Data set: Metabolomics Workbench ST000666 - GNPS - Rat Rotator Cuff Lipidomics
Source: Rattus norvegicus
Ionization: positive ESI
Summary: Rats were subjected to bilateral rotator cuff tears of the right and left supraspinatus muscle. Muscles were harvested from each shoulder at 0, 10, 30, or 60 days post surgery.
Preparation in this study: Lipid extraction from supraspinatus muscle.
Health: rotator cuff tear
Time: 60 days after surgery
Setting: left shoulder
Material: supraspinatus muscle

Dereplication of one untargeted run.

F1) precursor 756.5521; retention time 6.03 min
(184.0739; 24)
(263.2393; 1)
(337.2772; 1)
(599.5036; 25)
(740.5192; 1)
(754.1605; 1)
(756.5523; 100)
PC 34:3, C42H78NO8P, [M+H]+; phosphatidylcholine by its class-specific fragments. Only the total of carbons and double bonds is known.
Peaks:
  184.0739 C5H15NO4P+
  599.5036 C39H67O4+
  756.5523 precursor

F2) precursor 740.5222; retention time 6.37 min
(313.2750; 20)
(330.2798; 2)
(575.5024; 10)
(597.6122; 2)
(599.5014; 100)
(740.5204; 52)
Fragments are those of a phosphatidylethanolamine. Mass fits PE 36:4, C41H74NO8P, as [M+H]+. Sum composition; the individual chains are not resolved.
Peaks:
  313.2750 C19H37O3+
  575.5024 C37H67O4+
  599.5014 C39H67O4+
  740.5204 precursor

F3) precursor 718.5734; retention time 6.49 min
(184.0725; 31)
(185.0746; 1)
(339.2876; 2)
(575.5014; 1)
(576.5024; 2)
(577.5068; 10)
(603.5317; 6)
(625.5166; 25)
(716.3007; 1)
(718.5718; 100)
Lipid: PC O-32:1 (C40H80NO7P, [M+H]+).
Peaks:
  184.0725 C5H15NO4P+
  339.2876 C21H39O3+
  603.5317 C39H71O4+
  625.5166 C34H74O7P+
  718.5718 precursor

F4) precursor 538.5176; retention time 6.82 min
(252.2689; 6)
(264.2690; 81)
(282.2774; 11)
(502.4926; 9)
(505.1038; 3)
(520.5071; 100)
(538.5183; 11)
Fragments are those of a ceramide. Mass fits Cer 18:1;O2/16:0, C34H67NO3, as [M+H]+.
Peaks:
  252.2689 C17H34N+
  264.2690 C18H34N+
  282.2774 C18H36NO+
  520.5071 C34H66NO2+
  538.5183 precursor

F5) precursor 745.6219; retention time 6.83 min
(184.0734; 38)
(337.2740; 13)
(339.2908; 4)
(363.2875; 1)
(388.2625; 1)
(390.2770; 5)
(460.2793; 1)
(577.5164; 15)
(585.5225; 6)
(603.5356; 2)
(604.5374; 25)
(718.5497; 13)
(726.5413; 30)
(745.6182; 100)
sphingomyelin; SM 37:1;O2; C42H85N2O6P; [M+H]+.
Peaks:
  184.0734 C5H15NO4P+
  337.2740 C21H37O3+
  745.6182 precursor

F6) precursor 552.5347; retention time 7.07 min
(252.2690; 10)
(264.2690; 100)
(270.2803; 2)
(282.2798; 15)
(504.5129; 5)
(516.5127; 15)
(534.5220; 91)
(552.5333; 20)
Head-group and chain ions give ceramide: Cer 18:1;O2/17:0, C35H69NO3, [M+H]+.
Peaks:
  252.2690 C17H34N+
  264.2690 C18H34N+
  282.2798 C18H36NO+
  504.5129 C34H66NO+
  516.5127 C35H66NO+
  534.5220 C35H68NO2+
  552.5333 precursor

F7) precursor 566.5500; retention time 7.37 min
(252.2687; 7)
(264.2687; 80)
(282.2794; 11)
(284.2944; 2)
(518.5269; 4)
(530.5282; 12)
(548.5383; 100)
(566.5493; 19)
Level 3: Cer 18:1;O2/18:0 | C36H71NO3 | [M+H]+.
Peaks:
  252.2687 C17H34N+
  264.2687 C18H34N+
  282.2794 C18H36NO+
  530.5282 C36H68NO+
  548.5383 C36H70NO2+
  566.5493 precursor

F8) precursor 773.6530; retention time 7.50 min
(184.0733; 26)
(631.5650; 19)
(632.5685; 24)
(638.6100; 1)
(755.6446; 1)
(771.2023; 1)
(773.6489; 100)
Fragments are those of a sphingomyelin. Mass fits SM 39:1;O2, C44H89N2O6P, as [M+H]+. Only the total of carbons and double bonds is known.
Peaks:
  184.0733 C5H15NO4P+
  773.6489 precursor

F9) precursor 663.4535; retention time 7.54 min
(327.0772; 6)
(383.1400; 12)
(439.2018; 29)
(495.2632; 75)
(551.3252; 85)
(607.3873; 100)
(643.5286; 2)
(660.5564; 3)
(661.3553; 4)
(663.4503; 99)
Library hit: Tris(2,4-di-tert-butylphenyl)phosphate; C42H63O4P; [M+H]+; CC(C)(C)c1ccc(OP(=O)(Oc2ccc(C(C)(C)C)cc2C(C)(C)C)Oc2ccc(C(C)(C)C)cc2C(C)(C)C)c(C(C)(C)C)c1.
Peaks:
  383.1400 C22H24O4P+
  439.2018 C26H32O4P+
  495.2632 C30H40O4P+
  551.3252 C34H48O4P+
  607.3873 C38H56O4P+
  663.4503 precursor

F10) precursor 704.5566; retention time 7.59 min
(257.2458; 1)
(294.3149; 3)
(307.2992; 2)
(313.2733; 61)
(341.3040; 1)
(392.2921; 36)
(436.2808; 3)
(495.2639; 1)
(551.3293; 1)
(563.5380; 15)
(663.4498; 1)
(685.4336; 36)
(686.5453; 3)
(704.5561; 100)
C39H79NO7P+; most likely C39H78NO7P as [M+H]+. No structure assigned. Likely class: Glycerophospholipids.
Peaks:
  294.3149 C20H40N+
  313.2733 C19H37O3+
  392.2921 C20H43NO4P+
  436.2808 C21H43NO6P+
  563.5380 C37H71O3+
  686.5453 C39H77NO6P+
  704.5561 precursor

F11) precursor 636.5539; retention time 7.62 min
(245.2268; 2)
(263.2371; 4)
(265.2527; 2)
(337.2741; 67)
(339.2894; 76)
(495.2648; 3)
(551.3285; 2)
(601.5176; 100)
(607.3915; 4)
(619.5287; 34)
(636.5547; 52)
diacylglycerol; DG 18:1_18:2; C39H70O5; [M+NH4]+.
Peaks:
  263.2371 C18H31O+
  337.2741 C21H37O3+
  339.2894 C21H39O3+
  601.5176 C39H69O4+
  619.5287 C39H71O5+
  636.5547 precursor

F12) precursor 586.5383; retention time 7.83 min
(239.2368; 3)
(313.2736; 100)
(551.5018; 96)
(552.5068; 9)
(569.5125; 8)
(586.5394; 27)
DG 16:0_16:0, C35H68O5, [M+NH4]+; diacylglycerol by its class-specific fragments. Branching and the place of the chain on the backbone are not determined.
Peaks:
  313.2736 C19H37O3+
  551.5018 C35H67O4+
  569.5125 C35H69O5+
  586.5394 precursor

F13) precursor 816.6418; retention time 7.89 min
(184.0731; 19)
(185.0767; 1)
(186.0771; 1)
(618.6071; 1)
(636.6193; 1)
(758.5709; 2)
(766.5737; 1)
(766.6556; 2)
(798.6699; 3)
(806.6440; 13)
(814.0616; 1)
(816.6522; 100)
phosphatidylcholine; PC 38:1; C46H90NO8P; [M+H]+.
Peaks:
  184.0731 C5H15NO4P+
  758.5709 C42H81NO8P+
  816.6522 precursor

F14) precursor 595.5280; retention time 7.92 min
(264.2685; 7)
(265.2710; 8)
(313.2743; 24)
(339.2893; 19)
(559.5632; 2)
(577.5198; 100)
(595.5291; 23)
Ion formula probably C37H71O5+.
Peaks:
  313.2743 C19H37O3+
  339.2893 C21H39O3+
  577.5198 C37H69O4+
  595.5291 precursor

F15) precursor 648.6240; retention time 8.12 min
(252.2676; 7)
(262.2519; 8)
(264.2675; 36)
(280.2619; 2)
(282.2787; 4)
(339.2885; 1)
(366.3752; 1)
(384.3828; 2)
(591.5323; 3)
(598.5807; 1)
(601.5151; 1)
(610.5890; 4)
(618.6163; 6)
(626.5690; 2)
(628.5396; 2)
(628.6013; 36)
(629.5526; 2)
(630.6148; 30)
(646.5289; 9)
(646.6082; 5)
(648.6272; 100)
ceramide; Cer 18:1;O2/24:1; C42H81NO3; [M+H]+.
Peaks:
  252.2676 C17H34N+
  262.2519 C18H32N+
  264.2675 C18H34N+
  280.2619 C18H34NO+
  282.2787 C18H36NO+
  384.3828 C24H50NO2+
  618.6163 C41H80NO2+
  630.6148 C42H80NO2+
  648.6272 precursor

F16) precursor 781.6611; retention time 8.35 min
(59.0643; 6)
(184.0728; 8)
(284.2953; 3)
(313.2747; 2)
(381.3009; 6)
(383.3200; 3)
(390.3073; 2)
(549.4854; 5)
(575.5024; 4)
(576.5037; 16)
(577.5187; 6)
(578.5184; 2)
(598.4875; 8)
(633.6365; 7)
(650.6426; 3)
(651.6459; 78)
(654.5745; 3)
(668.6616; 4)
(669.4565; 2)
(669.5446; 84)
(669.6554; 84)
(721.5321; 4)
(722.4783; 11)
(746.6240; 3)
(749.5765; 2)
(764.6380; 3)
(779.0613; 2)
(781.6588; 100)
No confident match or formula.

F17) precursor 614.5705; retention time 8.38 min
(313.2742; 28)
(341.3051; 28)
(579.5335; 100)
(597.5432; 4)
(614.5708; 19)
Head-group and chain ions give diacylglycerol: DG 16:0_18:0, C37H72O5, [M+NH4]+.
Peaks:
  313.2742 C19H37O3+
  341.3051 C21H41O3+
  579.5335 C37H71O4+
  597.5432 C37H73O5+
  614.5708 precursor

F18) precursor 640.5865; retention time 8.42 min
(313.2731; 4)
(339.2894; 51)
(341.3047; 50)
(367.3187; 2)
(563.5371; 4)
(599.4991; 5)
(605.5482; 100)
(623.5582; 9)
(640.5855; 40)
[M+NH4]+ of DG 18:0_18:1, C39H74O5 (rule-based lipid annotation). Double-bond positions are not determined.
Peaks:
  339.2894 C21H39O3+
  341.3047 C21H41O3+
  563.5371 C37H71O3+
  605.5482 C39H73O4+
  623.5582 C39H75O5+
  640.5855 precursor

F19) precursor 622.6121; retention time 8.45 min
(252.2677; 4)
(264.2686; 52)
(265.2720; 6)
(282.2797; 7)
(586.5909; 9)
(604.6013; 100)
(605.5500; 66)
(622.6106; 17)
ceramide; Cer 18:1;O2/22:0; C40H79NO3; [M+H]+.
Peaks:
  252.2677 C17H34N+
  264.2686 C18H34N+
  282.2797 C18H36NO+
  586.5909 C40H76NO+
  604.6013 C40H78NO2+
  622.6106 precursor

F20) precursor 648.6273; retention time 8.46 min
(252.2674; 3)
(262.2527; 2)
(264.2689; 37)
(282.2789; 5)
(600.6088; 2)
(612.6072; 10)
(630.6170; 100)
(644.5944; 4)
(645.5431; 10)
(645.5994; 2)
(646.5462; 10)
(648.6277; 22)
Lipid: Cer 18:1;O2/24:1 (C42H81NO3, [M+H]+). Double-bond positions are not determined.
Peaks:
  264.2689 C18H34N+
  282.2789 C18H36NO+
  612.6072 C42H78NO+
  630.6170 C42H80NO2+
  648.6277 precursor

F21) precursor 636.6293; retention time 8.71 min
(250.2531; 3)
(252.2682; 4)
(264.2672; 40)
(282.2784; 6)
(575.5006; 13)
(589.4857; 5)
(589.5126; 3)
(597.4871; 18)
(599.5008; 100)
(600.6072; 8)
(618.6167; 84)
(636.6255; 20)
Fragments are those of a ceramide. Mass fits Cer 18:1;O2/23:0, C41H81NO3, as [M+H]+.
Peaks:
  264.2672 C18H34N+
  282.2784 C18H36NO+
  600.6072 C41H78NO+
  618.6167 C41H80NO2+
  636.6255 precursor

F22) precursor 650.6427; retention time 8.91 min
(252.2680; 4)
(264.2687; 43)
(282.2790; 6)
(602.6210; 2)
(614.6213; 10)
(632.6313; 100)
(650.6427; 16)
Head-group and chain ions give ceramide: Cer 18:1;O2/24:0, C42H83NO3, [M+H]+.
Peaks:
  264.2687 C18H34N+
  282.2790 C18H36NO+
  614.6213 C42H80NO+
  632.6313 C42H82NO2+
  650.6427 precursor
